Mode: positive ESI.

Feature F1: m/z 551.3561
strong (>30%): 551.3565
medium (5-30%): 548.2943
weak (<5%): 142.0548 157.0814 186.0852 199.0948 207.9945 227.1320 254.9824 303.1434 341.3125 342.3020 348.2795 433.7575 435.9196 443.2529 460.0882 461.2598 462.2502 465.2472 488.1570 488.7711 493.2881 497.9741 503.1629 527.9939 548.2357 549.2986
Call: No confident match or formula. tR 485 s.

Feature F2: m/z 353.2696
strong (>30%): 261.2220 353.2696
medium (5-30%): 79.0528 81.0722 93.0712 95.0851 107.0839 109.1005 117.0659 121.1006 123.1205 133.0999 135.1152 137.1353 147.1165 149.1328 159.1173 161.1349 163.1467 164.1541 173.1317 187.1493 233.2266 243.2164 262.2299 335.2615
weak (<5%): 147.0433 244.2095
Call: Likely formula C21H36O4 ([M+H]+, ion C21H37O4+). Estimated probability 0.97. tR 495 s.
Peak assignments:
95.0851 C7H11+
109.1005 C8H13+
121.1006 C9H13+
147.0433 C9H7O2+
147.1165 C11H15+
149.1328 C11H17+
159.1173 C12H15+
173.1317 C13H17+
187.1493 C14H19+
233.2266 C17H29+
261.2220 C18H29O+
262.2299 C18H30O+•
353.2696 C21H37O4+ precursor

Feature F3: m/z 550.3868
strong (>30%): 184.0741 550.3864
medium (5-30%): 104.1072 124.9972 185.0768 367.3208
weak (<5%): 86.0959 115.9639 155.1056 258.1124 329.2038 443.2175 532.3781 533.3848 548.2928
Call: lysophosphatidylcholine; LPC 20:1; C28H56NO7P; [M+H]+. The chain is known only by its carbons and double bonds. tR 501 s.
Peak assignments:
104.1072 C5H14NO+
184.0741 C5H15NO4P+
367.3208 C23H43O3+
532.3781 C28H55NO6P+
550.3864 C28H57NO7P+ precursor

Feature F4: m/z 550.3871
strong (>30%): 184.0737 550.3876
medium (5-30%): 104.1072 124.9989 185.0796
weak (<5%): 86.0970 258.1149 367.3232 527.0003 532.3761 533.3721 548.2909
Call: Fragments are those of a lysophosphatidylcholine. Mass fits LPC 20:1, C28H56NO7P, as [M+H]+. Double-bond position and branching are not determined. tR 502 s.
Peak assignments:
86.0970 C5H12N+
104.1072 C5H14NO+
124.9989 C2H6O4P+
184.0737 C5H15NO4P+
550.3876 C28H57NO7P+ precursor

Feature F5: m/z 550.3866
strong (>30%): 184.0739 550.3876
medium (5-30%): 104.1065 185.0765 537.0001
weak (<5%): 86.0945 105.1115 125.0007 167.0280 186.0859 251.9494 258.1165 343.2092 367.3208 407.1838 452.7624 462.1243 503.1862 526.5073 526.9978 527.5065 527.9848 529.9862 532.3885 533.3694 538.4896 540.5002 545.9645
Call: LPC 20:1, C28H56NO7P, [M+H]+; lysophosphatidylcholine by its class-specific fragments. The chain is known only by its carbons and double bonds. tR 503 s.
Peak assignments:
104.1065 C5H14NO+
125.0007 C2H6O4P+
184.0739 C5H15NO4P+
367.3208 C23H43O3+
550.3876 C28H57NO7P+ precursor

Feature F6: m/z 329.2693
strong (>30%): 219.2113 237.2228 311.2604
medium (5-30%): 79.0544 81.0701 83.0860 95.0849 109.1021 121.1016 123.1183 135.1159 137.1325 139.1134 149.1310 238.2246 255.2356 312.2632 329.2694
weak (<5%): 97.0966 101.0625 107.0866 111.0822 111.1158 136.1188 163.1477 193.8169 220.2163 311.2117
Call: Ion formula C19H37O4+; adduct and structure open. Estimated probability 1.00. tR 507 s.
Peak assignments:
79.0544 C6H7+
81.0701 C6H9+
83.0860 C6H11+
95.0849 C7H11+
109.1021 C8H13+
121.1016 C9H13+
135.1159 C10H15+
137.1325 C10H17+
163.1477 C12H19+
219.2113 C16H27+
237.2228 C16H29O+
311.2604 C19H35O3+
329.2694 C19H37O4+ precursor

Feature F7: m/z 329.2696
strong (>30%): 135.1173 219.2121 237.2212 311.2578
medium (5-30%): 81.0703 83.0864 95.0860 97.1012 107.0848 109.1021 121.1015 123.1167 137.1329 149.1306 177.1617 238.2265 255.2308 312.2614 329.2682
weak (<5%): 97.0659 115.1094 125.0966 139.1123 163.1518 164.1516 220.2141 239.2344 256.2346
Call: Ion formula C19H37O4+; adduct and structure open. Estimated probability 1.00. tR 508 s.
Peak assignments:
81.0703 C6H9+
83.0864 C6H11+
95.0860 C7H11+
97.1012 C7H13+
107.0848 C8H11+
109.1021 C8H13+
121.1015 C9H13+
123.1167 C9H15+
135.1173 C10H15+
137.1329 C10H17+
139.1123 C9H15O+
219.2121 C16H27+
237.2212 C16H29O+
255.2308 C16H31O2+
311.2578 C19H35O3+
329.2682 C19H37O4+ precursor

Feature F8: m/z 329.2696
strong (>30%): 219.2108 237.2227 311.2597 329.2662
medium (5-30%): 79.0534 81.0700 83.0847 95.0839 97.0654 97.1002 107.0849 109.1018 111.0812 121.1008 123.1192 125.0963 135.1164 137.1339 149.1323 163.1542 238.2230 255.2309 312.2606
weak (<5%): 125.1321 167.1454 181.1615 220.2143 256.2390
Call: Ion formula C19H37O4+; adduct and structure open. Estimated probability 1.00. tR 509 s.
Peak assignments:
79.0534 C6H7+
81.0700 C6H9+
83.0847 C6H11+
97.0654 C6H9O+
97.1002 C7H13+
107.0849 C8H11+
109.1018 C8H13+
111.0812 C7H11O+
121.1008 C9H13+
125.0963 C8H13O+
135.1164 C10H15+
149.1323 C11H17+
219.2108 C16H27+
237.2227 C16H29O+
255.2309 C16H31O2+
311.2597 C19H35O3+
329.2662 C19H37O4+ precursor

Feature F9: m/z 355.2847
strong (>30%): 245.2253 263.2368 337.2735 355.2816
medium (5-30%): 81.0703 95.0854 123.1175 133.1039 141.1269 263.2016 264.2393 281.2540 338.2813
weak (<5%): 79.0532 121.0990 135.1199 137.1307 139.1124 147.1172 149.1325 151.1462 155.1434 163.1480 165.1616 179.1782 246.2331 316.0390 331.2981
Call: Level 3: C21H38O4 | [M+H]+ | MG 18:2 or isomer. tR 519 s.
Peak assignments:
81.0703 C6H9+
95.0854 C7H11+
123.1175 C9H15+
141.1269 C9H17O+
147.1172 C11H15+
149.1325 C11H17+
155.1434 C10H19O+
163.1480 C12H19+
245.2253 C18H29+
263.2368 C18H31O+
337.2735 C21H37O3+
355.2816 C21H39O4+ precursor

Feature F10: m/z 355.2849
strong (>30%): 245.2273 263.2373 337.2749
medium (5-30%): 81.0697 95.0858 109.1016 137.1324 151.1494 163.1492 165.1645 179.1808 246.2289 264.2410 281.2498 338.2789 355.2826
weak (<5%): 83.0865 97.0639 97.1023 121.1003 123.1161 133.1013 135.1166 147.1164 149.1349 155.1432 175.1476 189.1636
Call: MG 18:2, C21H38O4, [M+H]+ (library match). The chain is known only by its carbons and double bonds. tR 520 s.
Peak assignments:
81.0697 C6H9+
83.0865 C6H11+
95.0858 C7H11+
97.0639 C6H9O+
97.1023 C7H13+
109.1016 C8H13+
121.1003 C9H13+
123.1161 C9H15+
133.1013 C10H13+
135.1166 C10H15+
137.1324 C10H17+
147.1164 C11H15+
155.1432 C10H19O+
163.1492 C12H19+
165.1645 C12H21+
175.1476 C13H19+
189.1636 C14H21+
245.2273 C18H29+
263.2373 C18H31O+
337.2749 C21H37O3+
355.2826 C21H39O4+ precursor

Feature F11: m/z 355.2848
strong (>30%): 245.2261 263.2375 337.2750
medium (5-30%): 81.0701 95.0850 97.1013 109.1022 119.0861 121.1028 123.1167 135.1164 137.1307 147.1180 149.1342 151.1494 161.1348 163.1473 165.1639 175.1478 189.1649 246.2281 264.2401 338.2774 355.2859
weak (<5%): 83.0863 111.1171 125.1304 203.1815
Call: Lipid MG 18:2 (C21H38O4, [M+H]+), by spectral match. Double-bond position and branching are not determined. tR 521 s.
Peak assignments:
81.0701 C6H9+
83.0863 C6H11+
95.0850 C7H11+
97.1013 C7H13+
109.1022 C8H13+
111.1171 C8H15+
119.0861 C9H11+
123.1167 C9H15+
135.1164 C10H15+
147.1180 C11H15+
163.1473 C12H19+
165.1639 C12H21+
175.1478 C13H19+
189.1649 C14H21+
245.2261 C18H29+
263.2375 C18H31O+
337.2750 C21H37O3+
355.2859 C21H39O4+ precursor

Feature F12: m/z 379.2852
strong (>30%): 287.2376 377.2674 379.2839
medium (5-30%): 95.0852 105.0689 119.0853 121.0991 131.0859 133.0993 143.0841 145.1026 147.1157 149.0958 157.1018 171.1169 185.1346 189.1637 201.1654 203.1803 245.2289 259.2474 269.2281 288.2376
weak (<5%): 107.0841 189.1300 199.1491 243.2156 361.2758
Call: Ion formula C23H39O4+; adduct and structure open. Estimated probability 1.00. tR 526 s.
Peak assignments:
95.0852 C7H11+
105.0689 C8H9+
119.0853 C9H11+
131.0859 C10H11+
149.0958 C10H13O+
157.1018 C12H13+
171.1169 C13H15+
189.1637 C14H21+
199.1491 C15H19+
203.1803 C15H23+
269.2281 C20H29+
287.2376 C20H31O+
361.2758 C23H37O3+
379.2839 C23H39O4+ precursor

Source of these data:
Species: Mus musculus
Instrument: maXis
This injection: material: small intestine; treatment: poly I:C, Streptococcus
Study: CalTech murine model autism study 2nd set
